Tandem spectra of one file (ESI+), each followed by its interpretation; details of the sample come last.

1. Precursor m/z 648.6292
s (over 30%): 262.252 [C18H32N+]. m (5 to 30%): 250.252 [C17H32N+], 264.267 [C18H34N+], 280.262 [C18H34NO+], 612.606 [C42H78NO+ (2 H2O lost)], 630.615 [C42H80NO2+ (H2O lost)].
Result: C42H82NO3+; most likely C42H81NO3 as [M+H]+. No structure assigned.

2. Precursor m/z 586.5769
s (over 30%): 313.272 [C19H37O3+], 551.538 [C36H71O3+ (H2O + NH3 lost)]. m (5 to 30%): 57.034 [C3H5O+], 57.070 [C4H9+], 71.085 [C5H11+], 75.044 [C3H7O2+], 85.101 [C6H13+], 299.257 [C18H35O3+], 327.289. w (up to 5%): 239.236 [C16H31O+].
Result: C36H76NO4+; most likely C36H72O4 as [M+NH4]+. No structure assigned.

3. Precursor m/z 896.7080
s (over 30%): 184.073 [C5H15NO4P+]. m (5 to 30%): 68.937, 88.958, 116.092, 194.959, 257.840, 301.333, 500.855, 598.431, 690.427.
Result: Lipid: PC 44:3 (C52H98NO8P, [M+H]+).

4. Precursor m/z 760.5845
s (over 30%): 184.073 [C5H15NO4P+]. m (5 to 30%): 111.063, 173.173, 305.936, 377.112, 528.150, 589.360, 651.793.
Result: Lipid: PC 34:1 (C42H82NO8P, [M+H]+).

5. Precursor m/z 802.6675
s (over 30%): 184.073 [C5H15NO4P+]. m (5 to 30%): 243.232 [C15H31O2+], 310.274, 354.759, 661.607, 713.119. w (up to 5%): 61.933, 69.891, 112.872, 132.951, 200.203, 354.315 [C25H40N+].
Result: Level 3: PC O-38:1 | C46H92NO7P | [M+H]+.

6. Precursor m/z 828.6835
s (over 30%): 184.073 [C5H15NO4P+]. m (5 to 30%): 240.924, 338.900, 687.624 [C45H83O4+ (C3H12NO3P lost)], 828.677 [C48H95NO7P+ (precursor)].
Result: Level 3: PC O-40:2 | C48H94NO7P | [M+H]+. Only the total of carbons and double bonds is known.

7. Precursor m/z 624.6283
s (over 30%): 606.617 [C40H80NO2+ (H2O lost)]. m (5 to 30%): 65.900, 140.177, 266.284 [C18H36N+], 284.293, 302.305 [C18H40NO2+], 523.343, 624.624 [C40H82NO3+ (precursor)].
Result: C40H82NO3+; most likely C40H81NO3 as [M+H]+. No structure assigned. Likely class: Sphingolipids.

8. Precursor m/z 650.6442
s (over 30%): 632.630 [C42H82NO2+ (H2O lost)]. m (5 to 30%): 60.045 [C2H6NO+], 266.283 [C18H36N+], 284.294 [C18H38NO+], 302.304 [C18H40NO2+], 650.640 [C42H84NO3+ (precursor)]. w (up to 5%): 328.040, 329.256.
Result: Composition C42H84NO3+; not identified further.

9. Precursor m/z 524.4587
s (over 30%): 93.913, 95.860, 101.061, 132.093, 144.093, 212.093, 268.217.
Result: Not annotated.

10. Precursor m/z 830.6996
s (over 30%): 184.073 [C5H15NO4P+]. m (5 to 30%): 830.697 [C48H97NO7P+ (precursor)].
Result: Lipid PC O-40:1 (C48H96NO7P, [M+H]+); chains and positions are not fixed.

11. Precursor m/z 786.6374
s (over 30%): 184.072 [C5H15NO4P+], 233.217, 313.273 [C19H37O3+], 367.317, 395.351 [C25H47O3+], 643.614 [C40H84O3P+ (C5H5NO4 lost)].
Result: Composition C45H89NO7P+; not identified further. Likely class: Glycerophospholipids.

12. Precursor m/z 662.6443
s (over 30%): 264.268 [C18H34N+]. m (5 to 30%): 79.115, 278.283 [C19H36N+], 282.279 [C18H36NO+], 402.375, 644.629.
Result: Fragments are those of a ceramide. Mass fits Cer 18:1;O2/25:1, C43H83NO3, as [M+H]+.

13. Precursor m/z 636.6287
s (over 30%): 264.267 [C18H34N+]. m (5 to 30%): 120.054, 169.881, 218.003, 250.252 [C17H32N+], 282.278 [C18H36NO+], 293.170, 618.611.
Result: Fragments are those of a ceramide. Mass fits Cer 18:1;O2/23:0, C41H81NO3, as [M+H]+.

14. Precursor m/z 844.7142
s (over 30%): 184.073 [C5H15NO4P+]. m (5 to 30%): 844.704 [C49H99NO7P+ (precursor)].
Result: [M+H]+ of PC O-41:1, C49H98NO7P (rule-based lipid annotation).

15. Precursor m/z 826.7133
s (over 30%): 62.009, 180.985, 264.268 [C18H34N+], 278.283 [C19H36N+], 418.330 [C26H44NO3+], 477.928, 498.565.
Result: hexosylceramide; HexCer 43:1;O2; C49H95NO8; [M+H]+.

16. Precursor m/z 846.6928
s (over 30%): 184.073 [C5H15NO4P+]. m (5 to 30%): 846.692 [C48H97NO8P+ (precursor)].
Result: [M+H]+ of PC 40:0, C48H96NO8P (rule-based lipid annotation).

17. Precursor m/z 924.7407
s (over 30%): 184.073 [C5H15NO4P+]. m (5 to 30%): 74.095, 229.756, 358.013, 459.168, 542.700.
Result: Lipid: PC 46:3 (C54H102NO8P, [M+H]+).

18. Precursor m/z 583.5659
s (over 30%): 313.272 [C19H37O3+]. m (5 to 30%): 53.917, 57.034 [C3H5O+], 57.070 [C4H9+], 71.085 [C5H11+], 85.101 [C6H13+], 117.130, 405.655, 538.577, 565.552 [C37H73O3+ (H2O lost)].
Result: Composition C37H75O4+; not identified further.

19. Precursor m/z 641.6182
s (over 30%): 59.061 [C2H7N2+].
Result: Composition C39H81N2O4+; not identified further. Another ion of the same compound would help confirm this.

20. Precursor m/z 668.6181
s (over 30%): 313.272 [C19H37O3+], 395.349 [C25H47O3+], 633.578 [C41H77O4+ (H2O + NH3 lost)]. m (5 to 30%): 66.945, 87.922, 105.956, 341.304 [C21H41O3+], 355.794, 367.320 [C23H43O3+], 403.279.
Result: [M+NH4]+ of DG 16:0_22:1, C41H78O5 (rule-based lipid annotation).

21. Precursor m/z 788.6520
s (over 30%): 184.072 [C5H15NO4P+], 647.632 [C43H83O3+ (C2H8NO4P lost)]. m (5 to 30%): 85.101 [C6H13+], 111.976, 154.880, 319.237, 553.589 [C37H77O2+], 717.212, 734.213.
Result: Composition C45H91NO7P+; not identified further.

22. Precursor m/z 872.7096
s (over 30%): 184.073 [C5H15NO4P+]. m (5 to 30%): 872.707 [C50H99NO8P+ (precursor)].
Result: C50H99NO8P+; most likely C50H98NO8P as [M+H]+. No structure assigned.

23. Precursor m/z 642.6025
s (over 30%): 59.061, 313.272 [C19H37O3+], 341.304 [C21H41O3+], 369.335 [C23H45O3+], 607.563 [C39H75O4+ (H2O + NH3 lost)]. m (5 to 30%): 60.056, 71.086 [C5H11+], 97.101 [C7H13+], 323.193, 483.328, 494.438, 562.457, 597.622, 599.462. w (up to 5%): 81.085.
Result: [M+NH4]+ of DG 36:0, C39H76O5 (rule-based lipid annotation). Only the total of carbons and double bonds is known.

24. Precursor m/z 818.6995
s (over 30%): 184.073 [C5H15NO4P+]. m (5 to 30%): 818.695 [C47H97NO7P+ (precursor)].
Result: Level 3: PC O-39:0 | C47H96NO7P | [M+H]+.

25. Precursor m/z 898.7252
s (over 30%): 184.073 [C5H15NO4P+]. m (5 to 30%): 898.714 [C52H101NO8P+ (precursor)]. w (up to 5%): 232.868, 570.955.
Result: Level 3: PC 44:2 | C52H100NO8P | [M+H]+.

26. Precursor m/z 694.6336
s (over 30%): 100.920, 215.168, 339.288 [C21H39O3+], 371.759, 395.351 [C25H47O3+], 423.174, 659.593 [C43H79O4+ (H2O + NH3 lost)], 684.809.
Result: Head-group and chain ions give diacylglycerol: DG 18:1_22:1, C43H80O5, [M+NH4]+.

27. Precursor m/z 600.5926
s (over 30%): 313.272 [C19H37O3+], 565.553 [C37H73O3+ (H2O + NH3 lost)]. m (5 to 30%): 57.034 [C3H5O+], 57.070 [C4H9+], 71.085 [C5H11+], 75.044 [C3H7O2+], 85.101 [C6H13+].
Result: C37H78NO4+; most likely C37H74O4 as [M+NH4]+. No structure assigned.

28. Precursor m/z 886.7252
s (over 30%): 184.073 [C5H15NO4P+]. m (5 to 30%): 87.979, 151.899, 153.147, 279.011, 313.804, 315.811, 871.449.
Result: phosphatidylcholine; PC 43:1; C51H100NO8P; [M+H]+. Sum composition; the individual chains are not resolved.

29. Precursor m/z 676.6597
s (over 30%): 264.267 [C18H34N+], 292.299 [C20H38N+], 382.864, 658.648 [C44H84NO2+ (H2O lost)]. m (5 to 30%): 69.882, 96.064, 282.278 [C18H36NO+], 284.887, 310.311, 604.673 [C42H86N+ (C2O3 lost)], 640.638 [C44H82NO+ (2 H2O lost)].
Result: ceramide; Cer 44:2;O2; C44H85NO3; [M+H]+.

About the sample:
Organism or sample type: Homo sapiens
MS platform: Thermo Q Exactive Orbitrap
Sample metadata: extract: butanol-methanol 1:1; material: prostate cancer cells; strain: CWR22res; genotype: THEM6 overexpression; chromatography: Reversed phase; Acquity CSH C18 (100 x 2.1mm, 1.7um); condition: CWR22res_T6_OE
Project: THEM6-mediated lipid remodelling sustains stress resistance in cancer (Part 3)
Accession: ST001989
